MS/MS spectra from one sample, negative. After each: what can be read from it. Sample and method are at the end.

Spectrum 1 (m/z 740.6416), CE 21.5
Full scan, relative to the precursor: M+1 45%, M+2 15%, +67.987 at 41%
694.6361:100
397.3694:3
Ion formula C44H86NO7-; adduct and structure open. Class: Sphingolipids. Estimated probability 0.97. RT 23.1 min.
Assigned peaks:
694.6361 C43H84NO5- (loss of CH2O2)

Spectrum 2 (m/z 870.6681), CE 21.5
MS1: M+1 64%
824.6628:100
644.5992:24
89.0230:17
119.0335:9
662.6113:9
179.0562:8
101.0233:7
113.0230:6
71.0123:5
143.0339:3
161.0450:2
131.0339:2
Ion formula C49H92NO11-; adduct and structure open. Class: Sphingolipids. Estimated probability 1.00. RT 21.6 min.
Assigned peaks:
179.0562 C6H11O6-
644.5992 C42H78NO3-
824.6628 C48H90NO9- (loss of CH2O2)

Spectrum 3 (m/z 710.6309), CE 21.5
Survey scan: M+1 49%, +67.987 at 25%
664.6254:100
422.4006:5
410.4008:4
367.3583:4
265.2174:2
Ion formula C43H84NO6-; adduct and structure open. Class: Sphingolipids. Estimated probability 1.00. RT 22.9 min.
Assigned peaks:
422.4006 C27H52NO2-
664.6254 C42H82NO4- (loss of CH2O2)

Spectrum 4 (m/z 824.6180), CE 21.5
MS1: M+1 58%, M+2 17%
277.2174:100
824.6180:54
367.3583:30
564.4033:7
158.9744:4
Level 3: PE 18:3_24:0 | C47H88NO8P | [M-H]-. RT 22.4 min.
Assigned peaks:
277.2174 C18H29O2-
367.3583 C24H47O2-
564.4033 C29H59NO7P-
824.6180 precursor

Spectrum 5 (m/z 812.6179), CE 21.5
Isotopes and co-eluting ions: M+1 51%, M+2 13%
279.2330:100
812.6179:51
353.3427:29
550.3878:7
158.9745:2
[M-H]- of PE 18:2_23:0, C46H88NO8P (rule-based lipid annotation). RT 22.8 min.
Assigned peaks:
279.2330 C18H31O2-
353.3427 C23H45O2-
550.3878 C28H57NO7P-
812.6179 precursor

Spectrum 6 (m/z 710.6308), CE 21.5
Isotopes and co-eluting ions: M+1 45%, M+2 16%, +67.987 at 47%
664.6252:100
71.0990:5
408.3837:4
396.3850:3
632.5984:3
Ion formula C43H84NO6-; adduct and structure open. Class: Sphingolipids. Estimated probability 1.00. RT 22.4 min.
Assigned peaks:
664.6252 C42H82NO4- (loss of CH2O2)

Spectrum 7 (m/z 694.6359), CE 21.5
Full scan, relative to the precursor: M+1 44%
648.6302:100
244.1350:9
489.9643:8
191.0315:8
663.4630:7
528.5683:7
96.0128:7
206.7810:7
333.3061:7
Ion formula C43H84NO5-; adduct and structure open. Class: Sphingolipids. Estimated probability 0.96. RT 23.4 min.
Assigned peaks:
648.6302 C42H82NO3- (loss of CH2O2)

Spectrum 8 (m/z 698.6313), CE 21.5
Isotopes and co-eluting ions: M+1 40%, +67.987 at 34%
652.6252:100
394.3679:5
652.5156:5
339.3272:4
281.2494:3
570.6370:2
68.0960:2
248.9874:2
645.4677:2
Ion formula C42H84NO6-; adduct and structure open. Class: Sphingolipids. Estimated probability 0.99. RT 22.3 min.
Assigned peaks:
394.3679 C25H48NO2-
652.6252 C41H82NO4- (loss of CH2O2)

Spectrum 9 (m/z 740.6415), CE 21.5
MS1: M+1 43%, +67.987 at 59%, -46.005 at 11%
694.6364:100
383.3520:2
Ion formula C44H86NO7-; adduct and structure open. Class: Sphingolipids. Estimated probability 1.00. RT 22.7 min.
Assigned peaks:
694.6364 C43H84NO5- (loss of CH2O2)

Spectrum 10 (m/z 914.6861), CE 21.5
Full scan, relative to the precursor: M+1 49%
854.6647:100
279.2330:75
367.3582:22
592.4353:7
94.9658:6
Level 3: PC 18:2_24:0 | C50H96NO8P | [M+HCOO]-. RT 23.3 min.
Assigned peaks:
279.2330 C18H31O2-
367.3582 C24H47O2-
592.4353 C31H63NO7P-
854.6647 C49H93NO8P- (loss of C2H4O2)

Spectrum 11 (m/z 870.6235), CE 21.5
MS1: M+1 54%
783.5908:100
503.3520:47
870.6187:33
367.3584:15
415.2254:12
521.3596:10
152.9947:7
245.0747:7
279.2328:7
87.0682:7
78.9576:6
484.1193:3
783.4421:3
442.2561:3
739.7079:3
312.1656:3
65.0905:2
C48H89NO10P-; most likely C48H90NO10P as [M-H]-. No structure assigned. Class: Glycerophospholipids. Estimated probability 0.99. RT 21.9 min.
Assigned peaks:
279.2328 C18H31O2-
367.3584 C24H47O2-
415.2254 C21H36O6P-
503.3520 C27H52O6P-
783.5908 C45H84O8P- (loss of C3H5NO2)
870.6187 precursor

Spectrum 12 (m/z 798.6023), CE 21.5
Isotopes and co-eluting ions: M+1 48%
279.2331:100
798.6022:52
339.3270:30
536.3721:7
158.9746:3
Lipid: PE 18:2_22:0 (C45H86NO8P, [M-H]-). Double-bond positions are not determined. RT 21.6 min.
Assigned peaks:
279.2331 C18H31O2-
339.3270 C22H43O2-
536.3721 C27H55NO7P-
798.6022 precursor

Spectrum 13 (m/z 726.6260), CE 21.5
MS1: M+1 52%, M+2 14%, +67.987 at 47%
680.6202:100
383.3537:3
Ion formula C43H84NO7-; adduct and structure open. Class: Sphingolipids. Estimated probability 1.00. RT 22.0 min.
Assigned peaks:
680.6202 C42H82NO5- (loss of CH2O2)

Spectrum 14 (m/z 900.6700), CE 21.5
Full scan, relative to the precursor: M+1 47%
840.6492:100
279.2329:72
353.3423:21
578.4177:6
[M+HCOO]- of PC 18:2_23:0, C49H94NO8P (rule-based lipid annotation). Double-bond positions are not determined. RT 22.0 min.
Assigned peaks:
279.2329 C18H31O2-
353.3423 C23H45O2-
578.4177 C30H61NO7P-
840.6492 C48H91NO8P- (loss of C2H4O2)

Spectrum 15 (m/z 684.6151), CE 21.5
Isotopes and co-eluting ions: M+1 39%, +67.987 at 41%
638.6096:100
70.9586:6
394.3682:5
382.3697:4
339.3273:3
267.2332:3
Ion formula C41H82NO6-; adduct and structure open. Class: Sphingolipids. Estimated probability 1.00. RT 21.5 min.
Assigned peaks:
382.3697 C24H48NO2-
394.3682 C25H48NO2-
638.6096 C40H80NO4- (loss of CH2O2)

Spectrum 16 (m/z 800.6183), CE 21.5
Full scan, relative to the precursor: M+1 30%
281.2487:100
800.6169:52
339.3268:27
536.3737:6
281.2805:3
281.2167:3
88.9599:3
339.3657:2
C45H87NO8P-; most likely C45H88NO8P as [M-H]-. No structure assigned. Class: Glycerophospholipids. Estimated probability 0.99. RT 23.1 min.
Assigned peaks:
281.2487 C18H33O2-
339.3268 C22H43O2-
536.3737 C27H55NO7P-
800.6169 precursor

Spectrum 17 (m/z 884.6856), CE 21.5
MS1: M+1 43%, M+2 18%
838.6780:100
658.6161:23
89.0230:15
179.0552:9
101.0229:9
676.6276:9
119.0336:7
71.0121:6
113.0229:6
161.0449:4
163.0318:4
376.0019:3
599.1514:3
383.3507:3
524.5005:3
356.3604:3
Ion formula C50H94NO11-; adduct and structure open. Class: Sphingolipids. Estimated probability 0.97. RT 22.1 min.
Assigned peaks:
179.0552 C6H11O6-
658.6161 C43H80NO3-
838.6780 C49H92NO9- (loss of CH2O2)

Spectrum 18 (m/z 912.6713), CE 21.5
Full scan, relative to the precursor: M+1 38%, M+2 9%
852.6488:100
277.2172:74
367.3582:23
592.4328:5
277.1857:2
[M+HCOO]- of PC 18:3_24:0, C50H94NO8P (rule-based lipid annotation). Double-bond positions are not determined. RT 21.8 min.
Assigned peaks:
277.2172 C18H29O2-
367.3582 C24H47O2-
852.6488 C49H91NO8P- (loss of C2H4O2)

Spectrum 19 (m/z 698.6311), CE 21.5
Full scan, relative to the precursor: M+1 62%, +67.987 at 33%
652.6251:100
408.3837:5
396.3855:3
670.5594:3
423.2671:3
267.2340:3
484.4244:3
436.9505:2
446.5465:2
Ion formula C42H84NO6-; adduct and structure open. Class: Sphingolipids. Estimated probability 1.00. RT 22.7 min.
Assigned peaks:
408.3837 C26H50NO2-
652.6251 C41H82NO4- (loss of CH2O2)

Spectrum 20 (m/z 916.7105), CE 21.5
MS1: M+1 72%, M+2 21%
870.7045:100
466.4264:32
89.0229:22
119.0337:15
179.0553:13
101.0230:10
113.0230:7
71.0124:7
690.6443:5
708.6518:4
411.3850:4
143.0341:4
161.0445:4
Ion formula C51H98NO12-; adduct and structure open. Class: Sphingolipids. Estimated probability 0.98. RT 22.9 min.
Assigned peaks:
143.0341 C6H7O4-
179.0553 C6H11O6-
411.3850 C26H51O3-
466.4264 C29H56NO3-
708.6518 C44H86NO5-
870.7045 C50H96NO10- (loss of CH2O2)

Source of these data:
Source: Solanum lycopersicum
Instrument: Thermo Q Exactive Plus Orbitrap
Sample: strain: Moneymaker; treatment: control (no waterlogging); method: C30 reversed phase, negative mode; extract: isopropanol/chloroform/methanol lipid extraction; material: roots; chromatography: Reversed phase; Thermo Accucore C30 (150 x 2.1mm,2.6um)
Project: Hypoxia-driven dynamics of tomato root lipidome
